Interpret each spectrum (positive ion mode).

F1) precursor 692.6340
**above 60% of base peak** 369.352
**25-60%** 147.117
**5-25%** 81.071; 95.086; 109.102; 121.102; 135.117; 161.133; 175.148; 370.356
[M+NH4]+ of CE 20:3, C47H78O2 (rule-based lipid annotation). Retention time: 1021 s.
Annotated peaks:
  m/z 81.071 C6H9+
  m/z 95.086 C7H11+
  m/z 109.102 C8H13+
  m/z 121.102 C9H13+
  m/z 135.117 C10H15+
  m/z 147.117 C11H15+
  m/z 161.133 C12H17+
  m/z 175.148 C13H19+
  m/z 369.352 C27H45+

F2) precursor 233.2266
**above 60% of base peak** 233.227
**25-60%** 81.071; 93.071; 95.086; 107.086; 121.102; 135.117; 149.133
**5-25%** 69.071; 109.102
Composition C17H29+; not identified further. (p = 1.00). Retention time: 1019 s.
Annotated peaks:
  m/z 69.071 C5H9+
  m/z 81.071 C6H9+
  m/z 93.071 C7H9+
  m/z 95.086 C7H11+
  m/z 107.086 C8H11+
  m/z 109.102 C8H13+
  m/z 121.102 C9H13+
  m/z 135.117 C10H15+
  m/z 149.133 C11H17+
  m/z 233.227 C17H29+ (precursor)
Possible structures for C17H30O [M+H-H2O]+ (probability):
  heptadeca-7,9,12-trien-6-ol, CCCCC=CCC=CC=CC(O)CCCCC (0.11)
  C=CCCCCCC(O)C=CC=CCCCCC (in silico) (0.04)
  other (0.85)

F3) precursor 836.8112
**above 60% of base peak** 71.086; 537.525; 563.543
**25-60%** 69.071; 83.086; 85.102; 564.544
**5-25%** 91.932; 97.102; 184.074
Composition C53H106NO5+; not identified further. (p = 1.00). Retention time: 1037 s.
Annotated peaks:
  m/z 69.071 C5H9+
  m/z 71.086 C5H11+
  m/z 83.086 C6H11+
  m/z 85.102 C6H13+
  m/z 97.102 C7H13+
  m/z 537.525 C35H69O3+
  m/z 563.543 C37H71O3+

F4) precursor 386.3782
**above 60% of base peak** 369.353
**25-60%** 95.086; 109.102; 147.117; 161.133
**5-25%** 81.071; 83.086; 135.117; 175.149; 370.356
Composition C27H48N+; not identified further. Likely class: Steroids and steroid derivatives. (p = 1.00). Retention time: 1018 s.
Annotated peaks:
  m/z 81.071 C6H9+
  m/z 83.086 C6H11+
  m/z 95.086 C7H11+
  m/z 109.102 C8H13+
  m/z 135.117 C10H15+
  m/z 147.117 C11H15+
  m/z 161.133 C12H17+
  m/z 175.149 C13H19+
  m/z 369.353 C27H45+

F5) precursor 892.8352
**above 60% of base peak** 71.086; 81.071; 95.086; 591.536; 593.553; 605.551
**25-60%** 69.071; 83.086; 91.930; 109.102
[M+NH4]+ of TG 53:1, C56H106O6 (rule-based lipid annotation). Retention time: 1039 s.
Annotated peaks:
  m/z 69.071 C5H9+
  m/z 71.086 C5H11+
  m/z 81.071 C6H9+
  m/z 83.086 C6H11+
  m/z 95.086 C7H11+
  m/z 109.102 C8H13+
  m/z 591.536 C38H71O4+
  m/z 593.553 C38H73O4+
  m/z 605.551 C39H73O4+

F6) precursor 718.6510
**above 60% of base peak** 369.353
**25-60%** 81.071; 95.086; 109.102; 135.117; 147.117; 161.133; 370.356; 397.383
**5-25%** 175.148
Fragments are those of a cholesteryl ester. Mass fits CE 22:4, C49H80O2, as [M+NH4]+. Retention time: 1023 s.
Annotated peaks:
  m/z 81.071 C6H9+
  m/z 95.086 C7H11+
  m/z 109.102 C8H13+
  m/z 135.117 C10H15+
  m/z 147.117 C11H15+
  m/z 161.133 C12H17+
  m/z 175.148 C13H19+
  m/z 369.353 C27H45+
  m/z 397.383 C29H49+

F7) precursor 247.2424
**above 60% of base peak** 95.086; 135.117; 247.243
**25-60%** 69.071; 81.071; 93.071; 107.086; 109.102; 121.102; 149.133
Composition C18H31+; not identified further. (p = 1.00). Retention time: 1020 s.
Annotated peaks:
  m/z 69.071 C5H9+
  m/z 81.071 C6H9+
  m/z 93.071 C7H9+
  m/z 95.086 C7H11+
  m/z 107.086 C8H11+
  m/z 109.102 C8H13+
  m/z 121.102 C9H13+
  m/z 135.117 C10H15+
  m/z 149.133 C11H17+
  m/z 247.243 C18H31+ (precursor)

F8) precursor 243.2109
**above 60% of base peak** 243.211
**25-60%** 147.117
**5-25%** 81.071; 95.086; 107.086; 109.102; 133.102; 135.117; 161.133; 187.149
Composition C18H27+; not identified further. (p = 1.00). Retention time: 1018 s.
Annotated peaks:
  m/z 81.071 C6H9+
  m/z 95.086 C7H11+
  m/z 107.086 C8H11+
  m/z 109.102 C8H13+
  m/z 133.102 C10H13+
  m/z 135.117 C10H15+
  m/z 147.117 C11H15+
  m/z 161.133 C12H17+
  m/z 187.149 C14H19+
  m/z 243.211 C18H27+ (precursor)

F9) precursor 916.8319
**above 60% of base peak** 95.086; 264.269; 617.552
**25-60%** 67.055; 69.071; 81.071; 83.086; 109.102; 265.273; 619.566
Composition C58H110NO6+; not identified further. (p = 0.98). Retention time: 1020 s.
Annotated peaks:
  m/z 67.055 C5H7+
  m/z 69.071 C5H9+
  m/z 81.071 C6H9+
  m/z 83.086 C6H11+
  m/z 95.086 C7H11+
  m/z 109.102 C8H13+
  m/z 264.269 C18H34N+
  m/z 617.552 C40H73O4+
  m/z 619.566 C40H75O4+

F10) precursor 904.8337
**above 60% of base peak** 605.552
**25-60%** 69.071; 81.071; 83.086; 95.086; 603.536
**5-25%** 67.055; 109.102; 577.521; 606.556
[M+NH4]+ of TG 54:2, C57H106O6 (rule-based lipid annotation). Retention time: 1024 s.
Annotated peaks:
  m/z 67.055 C5H7+
  m/z 69.071 C5H9+
  m/z 81.071 C6H9+
  m/z 83.086 C6H11+
  m/z 95.086 C7H11+
  m/z 109.102 C8H13+
  m/z 577.521 C37H69O4+
  m/z 603.536 C39H71O4+
  m/z 605.552 C39H73O4+

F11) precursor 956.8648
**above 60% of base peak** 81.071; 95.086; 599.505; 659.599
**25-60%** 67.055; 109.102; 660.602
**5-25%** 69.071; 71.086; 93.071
Composition C61H114NO6+; not identified further. (p = 1.00). Retention time: 1032 s.
Annotated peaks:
  m/z 67.055 C5H7+
  m/z 69.071 C5H9+
  m/z 71.086 C5H11+
  m/z 81.071 C6H9+
  m/z 93.071 C7H9+
  m/z 95.086 C7H11+
  m/z 109.102 C8H13+
  m/z 599.505 C39H67O4+
  m/z 659.599 C43H79O4+

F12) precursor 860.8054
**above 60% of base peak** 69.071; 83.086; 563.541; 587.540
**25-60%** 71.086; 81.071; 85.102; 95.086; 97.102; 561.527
C55H106NO5+; most likely C55H102O5 as [M+NH4]+. No structure assigned. (p = 0.99). Retention time: 1021 s.
Annotated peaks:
  m/z 69.071 C5H9+
  m/z 71.086 C5H11+
  m/z 81.071 C6H9+
  m/z 83.086 C6H11+
  m/z 85.102 C6H13+
  m/z 95.086 C7H11+
  m/z 97.102 C7H13+
  m/z 561.527 C37H69O3+
  m/z 563.541 C37H71O3+
  m/z 587.540 C39H71O3+

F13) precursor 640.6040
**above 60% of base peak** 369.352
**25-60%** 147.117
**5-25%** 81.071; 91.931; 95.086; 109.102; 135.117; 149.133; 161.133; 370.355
CE 16:1, C43H74O2, [M+NH4]+; cholesteryl ester by its class-specific fragments. Retention time: 1020 s.
Annotated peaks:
  m/z 81.071 C6H9+
  m/z 95.086 C7H11+
  m/z 109.102 C8H13+
  m/z 135.117 C10H15+
  m/z 147.117 C11H15+
  m/z 149.133 C11H17+
  m/z 161.133 C12H17+
  m/z 369.352 C27H45+

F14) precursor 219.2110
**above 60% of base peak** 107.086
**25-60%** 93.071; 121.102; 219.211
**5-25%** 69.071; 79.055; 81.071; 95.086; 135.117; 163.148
Composition C16H27+; not identified further. (p = 0.99). Retention time: 1021 s.
Annotated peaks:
  m/z 69.071 C5H9+
  m/z 79.055 C6H7+
  m/z 81.071 C6H9+
  m/z 93.071 C7H9+
  m/z 95.086 C7H11+
  m/z 107.086 C8H11+
  m/z 121.102 C9H13+
  m/z 135.117 C10H15+
  m/z 163.148 C12H19+
  m/z 219.211 C16H27+ (precursor)

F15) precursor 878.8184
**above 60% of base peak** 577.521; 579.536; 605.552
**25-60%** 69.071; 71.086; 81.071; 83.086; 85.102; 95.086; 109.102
Lipid: TG 52:1 (C55H104O6, [M+NH4]+). Retention time: 1028 s.
Annotated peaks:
  m/z 69.071 C5H9+
  m/z 71.086 C5H11+
  m/z 81.071 C6H9+
  m/z 83.086 C6H11+
  m/z 85.102 C6H13+
  m/z 95.086 C7H11+
  m/z 109.102 C8H13+
  m/z 577.521 C37H69O4+
  m/z 579.536 C37H71O4+
  m/z 605.552 C39H73O4+

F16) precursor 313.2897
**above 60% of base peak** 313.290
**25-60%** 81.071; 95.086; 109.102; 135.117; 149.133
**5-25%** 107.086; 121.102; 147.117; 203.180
Composition C23H37+; not identified further. (p = 0.90). Retention time: 1019 s.
Annotated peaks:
  m/z 81.071 C6H9+
  m/z 95.086 C7H11+
  m/z 107.086 C8H11+
  m/z 109.102 C8H13+
  m/z 121.102 C9H13+
  m/z 135.117 C10H15+
  m/z 147.117 C11H15+
  m/z 149.133 C11H17+
  m/z 203.180 C15H23+
  m/z 313.290 C23H37+ (precursor)

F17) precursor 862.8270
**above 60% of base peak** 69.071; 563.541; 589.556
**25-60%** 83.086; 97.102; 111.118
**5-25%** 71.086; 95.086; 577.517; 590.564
Composition C55H108NO5+; not identified further. (p = 1.00). Retention time: 1036 s.
Annotated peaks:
  m/z 69.071 C5H9+
  m/z 71.086 C5H11+
  m/z 83.086 C6H11+
  m/z 95.086 C7H11+
  m/z 97.102 C7H13+
  m/z 111.118 C8H15+
  m/z 563.541 C37H71O3+
  m/z 589.556 C39H73O3+

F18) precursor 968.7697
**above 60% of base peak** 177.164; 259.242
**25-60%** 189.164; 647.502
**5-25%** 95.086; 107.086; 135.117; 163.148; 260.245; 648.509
triacylglycerol; TG 60:12; C63H98O6; [M+NH4]+. Retention time: 1031 s.
Annotated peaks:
  m/z 95.086 C7H11+
  m/z 107.086 C8H11+
  m/z 135.117 C10H15+
  m/z 163.148 C12H19+
  m/z 177.164 C13H21+
  m/z 189.164 C14H21+
  m/z 259.242 C19H31+
  m/z 647.502 C43H67O4+
  m/z 648.509 C42H66NO4+

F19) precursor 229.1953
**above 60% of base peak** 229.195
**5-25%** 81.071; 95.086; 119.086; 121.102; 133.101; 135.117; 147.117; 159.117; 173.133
Composition C17H25+; not identified further. (p = 0.99). Retention time: 1020 s.
Annotated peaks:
  m/z 81.071 C6H9+
  m/z 95.086 C7H11+
  m/z 119.086 C9H11+
  m/z 121.102 C9H13+
  m/z 133.101 C10H13+
  m/z 135.117 C10H15+
  m/z 147.117 C11H15+
  m/z 159.117 C12H15+
  m/z 173.133 C13H17+
  m/z 229.195 C17H25+ (precursor)

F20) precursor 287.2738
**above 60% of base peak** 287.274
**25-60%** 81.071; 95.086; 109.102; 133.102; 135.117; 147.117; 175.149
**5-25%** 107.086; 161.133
Composition C21H35+; not identified further. (p = 0.99). Retention time: 1018 s.
Annotated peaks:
  m/z 81.071 C6H9+
  m/z 95.086 C7H11+
  m/z 107.086 C8H11+
  m/z 109.102 C8H13+
  m/z 133.102 C10H13+
  m/z 135.117 C10H15+
  m/z 147.117 C11H15+
  m/z 161.133 C12H17+
  m/z 175.149 C13H19+
  m/z 287.274 C21H35+ (precursor)

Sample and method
Source: Homo sapiens
MS platform: Q-Exactive
Study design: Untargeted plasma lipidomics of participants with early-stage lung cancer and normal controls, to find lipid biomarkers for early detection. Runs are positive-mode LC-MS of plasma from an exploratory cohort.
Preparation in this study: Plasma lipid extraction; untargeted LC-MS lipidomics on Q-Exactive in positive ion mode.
Material: plasma
Clinical group: normal control
Method: positive mode LC-MS, Q-Exactive
Dataset: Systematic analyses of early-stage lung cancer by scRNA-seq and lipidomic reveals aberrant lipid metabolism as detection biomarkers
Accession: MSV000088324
